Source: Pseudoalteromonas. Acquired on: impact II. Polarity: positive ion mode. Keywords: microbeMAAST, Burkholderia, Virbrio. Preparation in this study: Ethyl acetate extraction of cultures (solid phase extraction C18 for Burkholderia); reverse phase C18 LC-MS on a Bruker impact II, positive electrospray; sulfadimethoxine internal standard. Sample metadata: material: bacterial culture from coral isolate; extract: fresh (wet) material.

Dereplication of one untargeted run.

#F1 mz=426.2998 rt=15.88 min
TOP (50-100%): 105.0697 [C8H9+]; 426.2994 [C27H40NO3+ (precursor)]. HIGH (20-50%): 160.0753 [C10H10NO+]; 342.2424 [C22H32NO2+ (C5H8O lost)]; 324.2320 [C22H30NO+]. MID (5-20%): 177.1015; 198.1270 [C14H16N+]; 85.0644 [C5H9O+]; 159.0913; 106.0732; 343.2455; 186.1273 [C13H16N+]; 220.1691 [C14H22NO+]; 325.2358. LOW (0-5%): 103.0538 [C8H7+]; 79.0543; 408.2904; 77.0383; 132.0443.
Result: Ion formula C27H40NO3+; adduct and structure open. (p = 0.99)

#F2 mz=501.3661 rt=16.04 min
TOP (50-100%): 501.3665 [C28H50N2NaO4+ (precursor)]. MID (5-20%): 388.2828; 138.0524 [C5H9NNaO2+]; 105.0699 [C8H9+]. LOW (0-5%): 120.0805 [C8H10N+].
Result: Ion C28H50N2NaO4+, likely [M+Na]+ of C28H50N2O4; structure open. (p = 0.99)

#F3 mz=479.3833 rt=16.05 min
TOP (50-100%): 116.0705 [C5H10NO2+]. HIGH (20-50%): 70.0652 [C4H8N+]; 86.0964 [C5H12N+]. MID (5-20%): 477.3641; 348.2902 [C22H38NO2+]; 320.2952 [C21H38NO+]; 350.3064 [C22H40NO2+]; 364.3208 [C23H42NO2+]; 477.2734; 322.3104 [C21H40NO+]; 107.0493 [C7H7O+]; 479.3777. LOW (0-5%): 117.0737; 349.2916; 121.1007; 183.0770; 105.0699; 166.0492.
Result: Ion C28H51N2O4+, likely [M+H]+ of C28H50N2O4; structure open. Class: Carboxylic acids and derivatives. (p = 0.94)

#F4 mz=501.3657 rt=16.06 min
TOP (50-100%): 501.3654 [C28H50N2NaO4+ (precursor)]. HIGH (20-50%): 138.0521 [C5H9NNaO2+]. MID (5-20%): 388.2834. LOW (0-5%): 404.3140; 105.0702 [C8H9+].
Result: Ion C28H50N2NaO4+, likely [M+Na]+ of C28H50N2O4; structure open. (p = 1.00)

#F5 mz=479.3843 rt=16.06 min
TOP (50-100%): 116.0704 [C5H10NO2+]. HIGH (20-50%): 86.0963 [C5H12N+]; 70.0651 [C4H8N+]. MID (5-20%): 348.2903 [C22H38NO2+]; 320.2957 [C21H38NO+]; 477.3675; 350.3045 [C22H40NO2+]; 364.3207 [C23H42NO2+]. LOW (0-5%): 117.0726; 322.3102 [C21H40NO+]; 479.3858 [C28H51N2O4+ (precursor)]; 477.2738; 349.2928; 336.3250; 105.0693; 107.0502.
Result: Ion C28H51N2O4+, likely [M+H]+ of C28H50N2O4; structure open. Class: Carboxylic acids and derivatives. (p = 0.95)

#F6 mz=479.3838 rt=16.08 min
TOP (50-100%): 116.0704 [C5H10NO2+]. HIGH (20-50%): 86.0963 [C5H12N+]; 70.0650 [C4H8N+]. MID (5-20%): 348.2892 [C22H38NO2+]; 350.3047 [C22H40NO2+]; 320.2944 [C21H38NO+]; 364.3206 [C23H42NO2+]; 322.3111 [C21H40NO+]. LOW (0-5%): 117.0738; 477.3642; 336.3265; 349.2924.
Result: Ion C28H51N2O4+, likely [M+H]+ of C28H50N2O4; structure open. Class: Carboxylic acids and derivatives. (p = 0.95)

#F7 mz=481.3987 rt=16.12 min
TOP (50-100%): 116.0702 [C5H10NO2+]; 86.0963 [C5H12N+]; 479.2756. HIGH (20-50%): 70.0649 [C4H8N+]. MID (5-20%): 350.3049 [C22H40NO2+]; 322.3097 [C21H40NO+]; 117.0736; 348.2902 [C22H38NO2+]. LOW (0-5%): 364.3181; 320.2953 [C21H38NO+]; 132.1015; 87.0992; 351.3057; 349.2937; 336.3243; 323.3133; 71.0689.
Result: Ion C28H53N2O4+, likely [M+H]+ of C28H52N2O4; structure open. Class: Carboxylic acids and derivatives. (p = 0.99)

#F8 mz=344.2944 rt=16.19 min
TOP (50-100%): 105.0697 [C8H9+]; 344.2945 [C23H38NO+ (precursor)]. MID (5-20%): 122.0963 [C8H12N+]; 106.0731. LOW (0-5%): 79.0540 [C6H7+]; 103.0541; 83.0858.
Result: Ion formula C23H38NO+; adduct and structure open. (p = 0.99)

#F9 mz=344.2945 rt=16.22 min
TOP (50-100%): 105.0699 [C8H9+]; 344.2948 [C23H38NO+ (precursor)]. MID (5-20%): 122.0963 [C8H12N+]; 106.0736. LOW (0-5%): 79.0546; 103.0544; 83.0858.
Result: Ion formula C23H38NO+; adduct and structure open. (p = 0.99)

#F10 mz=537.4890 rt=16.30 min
TOP (50-100%): 251.2361 [C17H31O+]; 269.2472 [C17H33O2+]. HIGH (20-50%): 233.2267 [C17H29+]. MID (5-20%): 135.1169 [C10H15+]; 121.1009 [C9H13+]; 252.2400; 95.0856 [C7H11+]; 83.0854 [C6H11+]; 97.1010 [C7H13+]; 270.2510; 81.0694 [C6H9+]; 149.1309; 501.4642 [C34H61O2+ (2 H2O lost)]; 107.0851 [C8H11+]; 519.4776 [C34H63O3+ (H2O lost)]; 109.1006 [C8H13+]; 111.1162 [C8H15+]; 139.1115 [C9H15O+]; 123.1163 [C9H15+]; 93.0703 [C7H9+]; 69.0703 [C5H9+]; 163.1487 [C12H19+]; 125.0967 [C8H13O+]; 153.1279 [C10H17O+]; 111.0803 [C7H11O+]; 199.1694 [C12H23O2+]; 85.1011 [C6H13+]. LOW (0-5%): 181.1585 [C12H21O+]; 137.1319 [C10H17+]; 97.0649 [C6H9O+]; 177.1630 [C13H21+]; 167.1426 [C11H19O+]; 535.3480; 234.2306; 79.0536; 171.1381.
Result: Ion formula C34H65O4+; adduct and structure open. (p = 1.00)

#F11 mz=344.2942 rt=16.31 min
TOP (50-100%): 105.0697 [C8H9+]; 344.2940 [C23H38NO+ (precursor)]. MID (5-20%): 122.0961 [C8H12N+]; 106.0730. LOW (0-5%): 79.0542 [C6H7+]; 103.0540; 148.0753; 83.0854.
Result: Ion formula C23H38NO+; adduct and structure open. (p = 0.99)

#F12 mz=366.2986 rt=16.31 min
TOP (50-100%): 130.0860 [C6H12NO2+]; 366.2970 [C22H40NO3+ (precursor)]. HIGH (20-50%): 70.0651 [C4H8N+]. MID (5-20%): 306.2787 [C20H36NO+ (C2H4O2 lost)]; 131.0892.
Result: Level 3: related to the [M+H-H2O]+ ion of 3-hydroxyhexadecanoyl proline, CCCCCCCCCCCCCC(O)CC(=O)N1CCCC1C(=O)O, with +CH2 (+14.0157 Da). Ion formula C22H40NO3+. Suggests one more CH2 (methylated form or homolog). The formula is firmer than the structure.
